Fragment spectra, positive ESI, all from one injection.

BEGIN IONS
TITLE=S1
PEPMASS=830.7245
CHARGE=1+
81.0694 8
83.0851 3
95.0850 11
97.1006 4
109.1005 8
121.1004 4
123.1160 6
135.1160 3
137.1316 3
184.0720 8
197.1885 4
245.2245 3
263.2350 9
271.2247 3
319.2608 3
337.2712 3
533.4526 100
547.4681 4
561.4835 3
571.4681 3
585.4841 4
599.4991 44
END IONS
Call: Level 3: TG 49:4 | C52H92O6 | [M+NH4]+. Only the total of carbons and double bonds is known. RT 849 s. Energy setting: 27.
Peak assignments: 81.0694 C6H9+; 95.0850 C7H11+; 109.1005 C8H13+; 123.1160 C9H15+; 197.1885 C13H25O+; 263.2350 C18H31O+; 533.4526 C34H61O4+; 547.4681 C35H63O4+; 585.4841 C38H65O4+; 599.4991 C39H67O4+

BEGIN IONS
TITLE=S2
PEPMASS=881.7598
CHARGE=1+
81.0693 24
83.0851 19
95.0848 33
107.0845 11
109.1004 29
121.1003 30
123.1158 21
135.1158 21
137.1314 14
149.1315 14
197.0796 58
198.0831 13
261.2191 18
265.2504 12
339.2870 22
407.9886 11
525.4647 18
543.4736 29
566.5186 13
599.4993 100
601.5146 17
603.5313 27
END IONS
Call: Likely formula C57H100O6 ([M+H]+, ion C57H101O6+). Likely class: Glycerolipids. Confidence 0.92. RT 878 s. Energy setting: 27.
Peak assignments: 81.0693 C6H9+; 83.0851 C6H11+; 95.0848 C7H11+; 107.0845 C8H11+; 109.1004 C8H13+; 121.1003 C9H13+; 123.1158 C9H15+; 135.1158 C10H15+; 137.1314 C10H17+; 149.1315 C11H17+; 197.0796 C10H13O4+; 261.2191 C18H29O+; 265.2504 C18H33O+; 339.2870 C21H39O3+; 525.4647 C36H61O2+; 543.4736 C36H63O3+; 599.4993 C39H67O4+; 601.5146 C39H69O4+; 603.5313 C39H71O4+

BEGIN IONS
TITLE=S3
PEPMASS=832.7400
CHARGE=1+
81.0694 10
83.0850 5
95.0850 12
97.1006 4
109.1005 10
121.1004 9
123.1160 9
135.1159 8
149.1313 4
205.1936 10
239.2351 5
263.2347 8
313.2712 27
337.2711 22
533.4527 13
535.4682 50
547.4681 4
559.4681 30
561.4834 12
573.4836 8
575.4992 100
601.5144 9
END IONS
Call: [M+NH4]+ of TG 49:3, C52H94O6 (rule-based lipid annotation). Only the total of carbons and double bonds is known. RT 874 s. Energy setting: 27.
Peak assignments: 81.0694 C6H9+; 83.0850 C6H11+; 95.0850 C7H11+; 97.1006 C7H13+; 109.1005 C8H13+; 121.1004 C9H13+; 123.1160 C9H15+; 135.1159 C10H15+; 149.1313 C11H17+; 205.1936 C15H25+; 239.2351 C16H31O+; 263.2347 C18H31O+; 313.2712 C19H37O3+; 337.2711 C21H37O3+; 533.4527 C34H61O4+; 535.4682 C34H63O4+; 547.4681 C35H63O4+; 559.4681 C36H63O4+; 561.4834 C36H65O4+; 573.4836 C37H65O4+; 575.4992 C37H67O4+; 601.5144 C39H69O4+

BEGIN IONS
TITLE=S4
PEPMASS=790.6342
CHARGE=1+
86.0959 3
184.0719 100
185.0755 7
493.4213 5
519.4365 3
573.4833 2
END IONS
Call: Lipid: PC 36:0 (C44H88NO8P, [M+H]+). Only the total of carbons and double bonds is known. RT 834 s. Energy setting: 27.
Peak assignments: 184.0719 C5H15NO4P+; 493.4213 C31H57O4+

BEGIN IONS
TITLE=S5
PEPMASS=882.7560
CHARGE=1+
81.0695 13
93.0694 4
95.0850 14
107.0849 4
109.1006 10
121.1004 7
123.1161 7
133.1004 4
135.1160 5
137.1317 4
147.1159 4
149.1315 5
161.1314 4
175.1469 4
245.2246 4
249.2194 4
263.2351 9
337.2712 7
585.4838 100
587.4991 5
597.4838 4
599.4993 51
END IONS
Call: Lipid: TG 53:6 (C56H96O6, [M+NH4]+). Sum composition; the individual chains are not resolved. RT 853 s. Energy setting: 27.
Peak assignments: 81.0695 C6H9+; 93.0694 C7H9+; 95.0850 C7H11+; 109.1006 C8H13+; 121.1004 C9H13+; 123.1161 C9H15+; 135.1160 C10H15+; 149.1315 C11H17+; 161.1314 C12H17+; 249.2194 C17H29O+; 263.2351 C18H31O+; 337.2712 C21H37O3+; 585.4838 C38H65O4+; 587.4991 C38H67O4+; 599.4993 C39H67O4+

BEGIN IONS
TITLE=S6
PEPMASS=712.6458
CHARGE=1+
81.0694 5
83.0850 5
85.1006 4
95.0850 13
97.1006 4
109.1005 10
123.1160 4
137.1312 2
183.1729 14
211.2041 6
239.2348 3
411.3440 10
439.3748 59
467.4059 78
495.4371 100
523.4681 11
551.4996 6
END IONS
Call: Lipid: TG 40:0 (C43H82O6, [M+NH4]+). Sum composition; the individual chains are not resolved. RT 835 s. Energy setting: 27.
Peak assignments: 81.0694 C6H9+; 83.0850 C6H11+; 95.0850 C7H11+; 97.1006 C7H13+; 109.1005 C8H13+; 123.1160 C9H15+; 183.1729 C12H23O+; 211.2041 C14H27O+; 411.3440 C25H47O4+; 439.3748 C27H51O4+; 467.4059 C29H55O4+; 495.4371 C31H59O4+; 523.4681 C33H63O4+; 551.4996 C35H67O4+

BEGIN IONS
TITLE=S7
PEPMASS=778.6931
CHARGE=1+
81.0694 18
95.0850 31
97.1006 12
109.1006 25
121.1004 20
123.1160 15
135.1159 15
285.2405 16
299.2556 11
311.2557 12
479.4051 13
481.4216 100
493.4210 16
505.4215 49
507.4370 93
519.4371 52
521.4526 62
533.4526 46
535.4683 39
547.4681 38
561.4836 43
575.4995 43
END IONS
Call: Level 3: TG 45:2 | C48H88O6 | [M+NH4]+. RT 848 s. Energy setting: 27.
Peak assignments: 81.0694 C6H9+; 95.0850 C7H11+; 97.1006 C7H13+; 109.1006 C8H13+; 121.1004 C9H13+; 123.1160 C9H15+; 135.1159 C10H15+; 285.2405 C17H33O3+; 299.2556 C18H35O3+; 311.2557 C19H35O3+; 479.4051 C30H55O4+; 481.4216 C30H57O4+; 493.4210 C31H57O4+; 505.4215 C32H57O4+; 507.4370 C32H59O4+; 519.4371 C33H59O4+; 521.4526 C33H61O4+; 533.4526 C34H61O4+; 535.4683 C34H63O4+; 547.4681 C35H63O4+; 561.4836 C36H65O4+; 575.4995 C37H67O4+

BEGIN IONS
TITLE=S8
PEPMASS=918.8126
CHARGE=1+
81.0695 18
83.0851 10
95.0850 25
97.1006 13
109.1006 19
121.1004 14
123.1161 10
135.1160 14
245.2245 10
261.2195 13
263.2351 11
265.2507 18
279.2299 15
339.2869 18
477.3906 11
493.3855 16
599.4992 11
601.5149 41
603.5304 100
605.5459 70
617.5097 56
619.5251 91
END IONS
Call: Likely formula C57H104O7 ([M+NH4]+, ion C57H108NO7+). Likely class: Glycerolipids. Confidence 0.98. RT 865 s. Energy setting: 27.
Peak assignments: 81.0695 C6H9+; 83.0851 C6H11+; 95.0850 C7H11+; 97.1006 C7H13+; 109.1006 C8H13+; 121.1004 C9H13+; 123.1161 C9H15+; 135.1160 C10H15+; 245.2245 C18H29+; 261.2195 C18H29O+; 263.2351 C18H31O+; 265.2507 C18H33O+; 279.2299 C18H31O2+; 339.2869 C21H39O3+; 477.3906 C30H53O4+; 493.3855 C30H53O5+; 601.5149 C39H69O4+; 603.5304 C39H71O4+; 605.5459 C39H73O4+; 617.5097 C39H69O5+; 619.5251 C39H71O5+

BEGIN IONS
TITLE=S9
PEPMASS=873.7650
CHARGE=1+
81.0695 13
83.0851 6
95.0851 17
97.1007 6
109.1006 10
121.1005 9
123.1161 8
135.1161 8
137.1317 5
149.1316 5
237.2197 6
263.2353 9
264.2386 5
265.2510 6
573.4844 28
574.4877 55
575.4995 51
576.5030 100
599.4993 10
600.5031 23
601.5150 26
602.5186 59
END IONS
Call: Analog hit: TG 50:4 | [M+NH4]+ | delta +29.0265 | +CH3N. So [M+NH4]+ of C54H97NO6. The link is tentative. RT 871 s. Energy setting: 27.
Peak assignments: 95.0851 C7H11+; 97.1007 C7H13+; 109.1006 C8H13+; 121.1005 C9H13+; 123.1161 C9H15+; 135.1161 C10H15+; 137.1317 C10H17+; 149.1316 C11H17+; 237.2197 C16H29O+; 263.2353 C18H31O+; 265.2510 C18H33O+; 573.4844 C37H65O4+; 575.4995 C37H67O4+; 599.4993 C39H67O4+; 601.5150 C39H69O4+

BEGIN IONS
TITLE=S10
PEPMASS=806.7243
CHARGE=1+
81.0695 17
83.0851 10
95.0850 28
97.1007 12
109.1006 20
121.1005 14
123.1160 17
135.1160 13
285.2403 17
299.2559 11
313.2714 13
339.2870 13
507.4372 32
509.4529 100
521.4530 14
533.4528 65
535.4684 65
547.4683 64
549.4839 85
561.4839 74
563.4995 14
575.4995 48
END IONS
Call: triacylglycerol; TG 47:2; C50H92O6; [M+NH4]+. Sum composition; the individual chains are not resolved. RT 871 s. Energy setting: 27.
Peak assignments: 81.0695 C6H9+; 83.0851 C6H11+; 95.0850 C7H11+; 97.1007 C7H13+; 109.1006 C8H13+; 121.1005 C9H13+; 123.1160 C9H15+; 135.1160 C10H15+; 285.2403 C17H33O3+; 299.2559 C18H35O3+; 313.2714 C19H37O3+; 339.2870 C21H39O3+; 507.4372 C32H59O4+; 509.4529 C32H61O4+; 521.4530 C33H61O4+; 533.4528 C34H61O4+; 535.4684 C34H63O4+; 547.4683 C35H63O4+; 549.4839 C35H65O4+; 561.4839 C36H65O4+; 563.4995 C36H67O4+; 575.4995 C37H67O4+

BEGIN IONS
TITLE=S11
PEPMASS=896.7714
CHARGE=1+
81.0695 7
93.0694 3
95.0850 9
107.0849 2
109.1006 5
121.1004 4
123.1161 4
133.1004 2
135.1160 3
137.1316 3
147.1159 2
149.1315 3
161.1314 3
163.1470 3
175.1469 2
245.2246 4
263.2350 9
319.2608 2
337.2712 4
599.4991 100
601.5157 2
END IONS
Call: [M+NH4]+ of TG 54:6, C57H98O6 (rule-based lipid annotation). Only the total of carbons and double bonds is known. RT 868 s. Energy setting: 27.
Peak assignments: 81.0695 C6H9+; 95.0850 C7H11+; 109.1006 C8H13+; 121.1004 C9H13+; 123.1161 C9H15+; 263.2350 C18H31O+; 337.2712 C21H37O3+; 599.4991 C39H67O4+

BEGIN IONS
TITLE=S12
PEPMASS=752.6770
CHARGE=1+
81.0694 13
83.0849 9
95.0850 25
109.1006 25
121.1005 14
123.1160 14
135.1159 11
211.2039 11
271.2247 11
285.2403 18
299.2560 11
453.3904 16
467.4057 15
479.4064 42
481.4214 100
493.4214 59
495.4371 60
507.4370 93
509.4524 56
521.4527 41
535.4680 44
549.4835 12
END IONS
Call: triacylglycerol; TG 43:1; C46H86O6; [M+NH4]+. Only the total of carbons and double bonds is known. RT 850 s. Energy setting: 27.
Peak assignments: 81.0694 C6H9+; 83.0849 C6H11+; 95.0850 C7H11+; 109.1006 C8H13+; 121.1005 C9H13+; 123.1160 C9H15+; 135.1159 C10H15+; 211.2039 C14H27O+; 271.2247 C16H31O3+; 285.2403 C17H33O3+; 299.2560 C18H35O3+; 453.3904 C28H53O4+; 467.4057 C29H55O4+; 479.4064 C30H55O4+; 481.4214 C30H57O4+; 493.4214 C31H57O4+; 495.4371 C31H59O4+; 507.4370 C32H59O4+; 509.4524 C32H61O4+; 521.4527 C33H61O4+; 535.4680 C34H63O4+; 549.4835 C35H65O4+

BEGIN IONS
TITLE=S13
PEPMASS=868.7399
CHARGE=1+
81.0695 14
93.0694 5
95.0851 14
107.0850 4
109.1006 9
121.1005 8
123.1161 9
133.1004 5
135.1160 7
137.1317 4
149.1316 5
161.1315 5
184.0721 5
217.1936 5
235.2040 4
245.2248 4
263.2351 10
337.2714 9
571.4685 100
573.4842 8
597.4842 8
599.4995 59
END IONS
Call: Lipid: TG 52:6 (C55H94O6, [M+NH4]+). RT 844 s. Energy setting: 27.
Peak assignments: 81.0695 C6H9+; 93.0694 C7H9+; 95.0851 C7H11+; 107.0850 C8H11+; 109.1006 C8H13+; 121.1005 C9H13+; 123.1161 C9H15+; 133.1004 C10H13+; 135.1160 C10H15+; 137.1317 C10H17+; 149.1316 C11H17+; 161.1315 C12H17+; 217.1936 C16H25+; 235.2040 C16H27O+; 245.2248 C18H29+; 263.2351 C18H31O+; 337.2714 C21H37O3+; 571.4685 C37H63O4+; 573.4842 C37H65O4+; 597.4842 C39H65O4+; 599.4995 C39H67O4+

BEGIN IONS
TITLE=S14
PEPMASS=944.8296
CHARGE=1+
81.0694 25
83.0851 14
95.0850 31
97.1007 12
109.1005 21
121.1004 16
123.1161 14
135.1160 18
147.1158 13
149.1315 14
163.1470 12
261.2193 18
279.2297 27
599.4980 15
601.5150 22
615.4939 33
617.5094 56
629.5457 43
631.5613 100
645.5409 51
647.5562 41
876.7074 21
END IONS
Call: Tentative composition C59H110NO7+. RT 862 s. Energy setting: 27.
Peak assignments: 81.0694 C6H9+; 83.0851 C6H11+; 95.0850 C7H11+; 97.1007 C7H13+; 109.1005 C8H13+; 121.1004 C9H13+; 123.1161 C9H15+; 135.1160 C10H15+; 147.1158 C11H15+; 149.1315 C11H17+; 163.1470 C12H19+; 261.2193 C18H29O+; 279.2297 C18H31O2+; 599.4980 C39H67O4+; 601.5150 C39H69O4+; 615.4939 C39H67O5+; 617.5094 C39H69O5+; 629.5457 C41H73O4+; 631.5613 C41H75O4+; 645.5409 C41H73O5+; 647.5562 C41H75O5+

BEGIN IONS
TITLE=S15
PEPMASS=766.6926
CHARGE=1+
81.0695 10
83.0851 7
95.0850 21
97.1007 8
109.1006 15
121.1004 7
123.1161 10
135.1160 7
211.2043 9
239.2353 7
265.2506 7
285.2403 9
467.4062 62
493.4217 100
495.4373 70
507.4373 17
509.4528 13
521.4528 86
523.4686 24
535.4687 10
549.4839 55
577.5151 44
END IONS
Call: [M+NH4]+ of TG 44:1, C47H88O6 (rule-based lipid annotation). Sum composition; the individual chains are not resolved. RT 855 s. Energy setting: 27.
Peak assignments: 81.0695 C6H9+; 83.0851 C6H11+; 95.0850 C7H11+; 97.1007 C7H13+; 109.1006 C8H13+; 121.1004 C9H13+; 123.1161 C9H15+; 135.1160 C10H15+; 211.2043 C14H27O+; 239.2353 C16H31O+; 265.2506 C18H33O+; 285.2403 C17H33O3+; 467.4062 C29H55O4+; 493.4217 C31H57O4+; 495.4373 C31H59O4+; 507.4373 C32H59O4+; 509.4528 C32H61O4+; 521.4528 C33H61O4+; 523.4686 C33H63O4+; 535.4687 C34H63O4+; 549.4839 C35H65O4+; 577.5151 C37H69O4+

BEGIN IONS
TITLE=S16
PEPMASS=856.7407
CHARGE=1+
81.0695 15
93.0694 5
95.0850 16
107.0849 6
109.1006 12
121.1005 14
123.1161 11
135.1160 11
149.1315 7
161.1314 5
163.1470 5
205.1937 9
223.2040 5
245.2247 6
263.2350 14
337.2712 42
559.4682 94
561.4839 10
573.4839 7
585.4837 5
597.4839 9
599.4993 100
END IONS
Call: Level 3: TG 51:5 | C54H94O6 | [M+NH4]+. RT 852 s. Energy setting: 27.
Peak assignments: 81.0695 C6H9+; 93.0694 C7H9+; 95.0850 C7H11+; 107.0849 C8H11+; 109.1006 C8H13+; 121.1005 C9H13+; 123.1161 C9H15+; 135.1160 C10H15+; 149.1315 C11H17+; 161.1314 C12H17+; 163.1470 C12H19+; 205.1937 C15H25+; 223.2040 C15H27O+; 245.2247 C18H29+; 263.2350 C18H31O+; 337.2712 C21H37O3+; 559.4682 C36H63O4+; 561.4839 C36H65O4+; 573.4839 C37H65O4+; 585.4837 C38H65O4+; 597.4839 C39H65O4+; 599.4993 C39H67O4+

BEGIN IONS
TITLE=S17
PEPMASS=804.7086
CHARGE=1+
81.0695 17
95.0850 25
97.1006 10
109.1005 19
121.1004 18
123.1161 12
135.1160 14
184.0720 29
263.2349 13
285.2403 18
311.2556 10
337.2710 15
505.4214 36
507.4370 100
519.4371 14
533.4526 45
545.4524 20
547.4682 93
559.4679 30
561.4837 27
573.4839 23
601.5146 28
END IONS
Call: triacylglycerol; TG 47:3; C50H90O6; [M+NH4]+. Sum composition; the individual chains are not resolved. RT 850 s. Energy setting: 27.
Peak assignments: 81.0695 C6H9+; 95.0850 C7H11+; 97.1006 C7H13+; 109.1005 C8H13+; 121.1004 C9H13+; 123.1161 C9H15+; 135.1160 C10H15+; 263.2349 C18H31O+; 285.2403 C17H33O3+; 311.2556 C19H35O3+; 337.2710 C21H37O3+; 505.4214 C32H57O4+; 507.4370 C32H59O4+; 519.4371 C33H59O4+; 533.4526 C34H61O4+; 545.4524 C35H61O4+; 547.4682 C35H63O4+; 559.4679 C36H63O4+; 561.4837 C36H65O4+; 573.4839 C37H65O4+; 601.5146 C39H69O4+

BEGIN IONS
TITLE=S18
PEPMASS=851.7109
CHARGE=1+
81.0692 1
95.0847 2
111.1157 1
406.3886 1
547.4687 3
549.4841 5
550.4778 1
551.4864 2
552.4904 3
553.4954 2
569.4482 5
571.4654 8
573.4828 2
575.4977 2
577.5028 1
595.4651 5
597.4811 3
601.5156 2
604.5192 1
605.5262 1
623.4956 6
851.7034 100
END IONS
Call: Likely formula C53H96O6 ([M+Na]+, ion C53H96NaO6+). Confidence 0.97. RT 875 s. Energy setting: 27.
Peak assignments: 81.0692 C6H9+; 95.0847 C7H11+; 111.1157 C8H15+; 553.4954 C38H65O2+; 569.4482 C35H62NaO4+; 571.4654 C35H64NaO4+; 595.4651 C37H64NaO4+; 597.4811 C37H66NaO4+; 601.5156 C39H69O4+; 623.4956 C39H68NaO4+; 851.7034 C53H96NaO6+ precursor

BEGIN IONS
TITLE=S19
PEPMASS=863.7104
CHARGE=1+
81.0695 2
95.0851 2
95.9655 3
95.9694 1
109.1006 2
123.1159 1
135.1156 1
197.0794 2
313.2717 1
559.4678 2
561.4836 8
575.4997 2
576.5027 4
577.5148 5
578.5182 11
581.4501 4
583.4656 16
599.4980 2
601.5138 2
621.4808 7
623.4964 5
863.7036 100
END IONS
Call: Likely formula C54H96O6 ([M+Na]+, ion C54H96NaO6+). Likely class: Glycerolipids. Confidence 0.94. RT 870 s. Energy setting: 27.
Peak assignments: 81.0695 C6H9+; 95.0851 C7H11+; 109.1006 C8H13+; 123.1159 C9H15+; 135.1156 C10H15+; 197.0794 C10H13O4+; 313.2717 C19H37O3+; 581.4501 C36H62NaO4+; 583.4656 C36H64NaO4+; 621.4808 C39H66NaO4+; 623.4964 C39H68NaO4+; 863.7036 C54H96NaO6+ precursor

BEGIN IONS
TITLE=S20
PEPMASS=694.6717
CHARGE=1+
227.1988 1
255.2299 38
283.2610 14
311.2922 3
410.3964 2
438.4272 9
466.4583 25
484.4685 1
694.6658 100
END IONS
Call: Tentative composition C44H88NO4+. Likely class: Fatty Acyls. Confidence 0.68. RT 873 s. Energy setting: 27.
Peak assignments: 255.2299 C16H31O2+; 283.2610 C18H35O2+; 311.2922 C20H39O2+; 410.3964 C26H52NO2+; 438.4272 C28H56NO2+; 466.4583 C30H60NO2+; 694.6658 C44H88NO4+ precursor

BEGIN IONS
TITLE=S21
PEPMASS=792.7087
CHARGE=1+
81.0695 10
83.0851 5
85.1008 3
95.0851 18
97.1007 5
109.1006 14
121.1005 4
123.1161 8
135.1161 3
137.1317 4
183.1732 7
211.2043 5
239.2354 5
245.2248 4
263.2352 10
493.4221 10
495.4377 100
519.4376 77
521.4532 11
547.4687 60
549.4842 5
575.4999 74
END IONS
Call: [M+NH4]+ of TG 46:2, C49H90O6 (rule-based lipid annotation). RT 855 s. Energy setting: 27.
Peak assignments: 81.0695 C6H9+; 83.0851 C6H11+; 95.0851 C7H11+; 97.1007 C7H13+; 109.1006 C8H13+; 123.1161 C9H15+; 183.1732 C12H23O+; 211.2043 C14H27O+; 239.2354 C16H31O+; 245.2248 C18H29+; 263.2352 C18H31O+; 493.4221 C31H57O4+; 495.4377 C31H59O4+; 519.4376 C33H59O4+; 521.4532 C33H61O4+; 547.4687 C35H63O4+; 549.4842 C35H65O4+; 575.4999 C37H67O4+

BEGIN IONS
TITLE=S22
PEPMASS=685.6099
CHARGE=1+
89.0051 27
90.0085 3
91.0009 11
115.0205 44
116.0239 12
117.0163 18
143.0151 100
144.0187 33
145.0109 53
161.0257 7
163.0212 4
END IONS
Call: No confident match or formula. RT 873 s. Energy setting: 27.

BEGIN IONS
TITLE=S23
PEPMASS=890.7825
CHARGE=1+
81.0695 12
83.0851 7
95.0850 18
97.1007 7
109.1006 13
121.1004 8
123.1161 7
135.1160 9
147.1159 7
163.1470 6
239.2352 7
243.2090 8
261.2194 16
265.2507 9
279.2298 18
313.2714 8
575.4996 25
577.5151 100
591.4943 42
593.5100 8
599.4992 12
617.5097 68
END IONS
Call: Tentative composition C55H104NO7+. RT 847 s. Energy setting: 27.
Peak assignments: 81.0695 C6H9+; 83.0851 C6H11+; 95.0850 C7H11+; 97.1007 C7H13+; 109.1006 C8H13+; 121.1004 C9H13+; 123.1161 C9H15+; 135.1160 C10H15+; 147.1159 C11H15+; 163.1470 C12H19+; 239.2352 C16H31O+; 243.2090 C18H27+; 261.2194 C18H29O+; 265.2507 C18H33O+; 279.2298 C18H31O2+; 313.2714 C19H37O3+; 575.4996 C37H67O4+; 577.5151 C37H69O4+; 591.4943 C37H67O5+; 593.5100 C37H69O5+; 617.5097 C39H69O5+

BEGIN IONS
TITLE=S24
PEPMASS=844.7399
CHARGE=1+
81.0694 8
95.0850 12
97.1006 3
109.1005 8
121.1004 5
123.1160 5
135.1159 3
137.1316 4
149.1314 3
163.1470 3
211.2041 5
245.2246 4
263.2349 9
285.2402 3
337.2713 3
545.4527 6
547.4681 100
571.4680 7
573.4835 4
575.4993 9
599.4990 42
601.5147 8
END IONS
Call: Level 3: TG 50:4 | C53H94O6 | [M+NH4]+. RT 867 s. Energy setting: 27.
Peak assignments: 81.0694 C6H9+; 95.0850 C7H11+; 109.1005 C8H13+; 121.1004 C9H13+; 123.1160 C9H15+; 211.2041 C14H27O+; 263.2349 C18H31O+; 545.4527 C35H61O4+; 547.4681 C35H63O4+; 571.4680 C37H63O4+; 575.4993 C37H67O4+; 599.4990 C39H67O4+; 601.5147 C39H69O4+

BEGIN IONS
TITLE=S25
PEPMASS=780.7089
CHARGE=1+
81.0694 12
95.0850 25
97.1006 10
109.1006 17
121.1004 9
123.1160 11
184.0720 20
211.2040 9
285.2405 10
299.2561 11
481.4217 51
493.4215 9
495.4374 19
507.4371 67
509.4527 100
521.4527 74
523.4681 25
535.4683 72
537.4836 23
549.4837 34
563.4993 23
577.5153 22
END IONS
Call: Level 3: TG 45:1 | C48H90O6 | [M+NH4]+. RT 864 s. Energy setting: 27.
Peak assignments: 81.0694 C6H9+; 95.0850 C7H11+; 97.1006 C7H13+; 109.1006 C8H13+; 121.1004 C9H13+; 123.1160 C9H15+; 211.2040 C14H27O+; 285.2405 C17H33O3+; 299.2561 C18H35O3+; 481.4217 C30H57O4+; 493.4215 C31H57O4+; 495.4374 C31H59O4+; 507.4371 C32H59O4+; 509.4527 C32H61O4+; 521.4527 C33H61O4+; 523.4681 C33H63O4+; 535.4683 C34H63O4+; 537.4836 C34H65O4+; 549.4837 C35H65O4+; 563.4993 C36H67O4+; 577.5153 C37H69O4+

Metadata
Species: Helicoverpa armigera
Instrument: Thermo Fusion Tribrid Orbitrap
Study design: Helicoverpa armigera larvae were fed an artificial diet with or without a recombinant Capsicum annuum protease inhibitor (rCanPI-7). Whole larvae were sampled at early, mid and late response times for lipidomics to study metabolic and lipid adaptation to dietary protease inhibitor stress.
Run details: medium: artificial diet; method: positive mode; treatment: artificial diet with rCanPI-7 protease inhibitor; time: late response (48 h); material: whole larvae
Title: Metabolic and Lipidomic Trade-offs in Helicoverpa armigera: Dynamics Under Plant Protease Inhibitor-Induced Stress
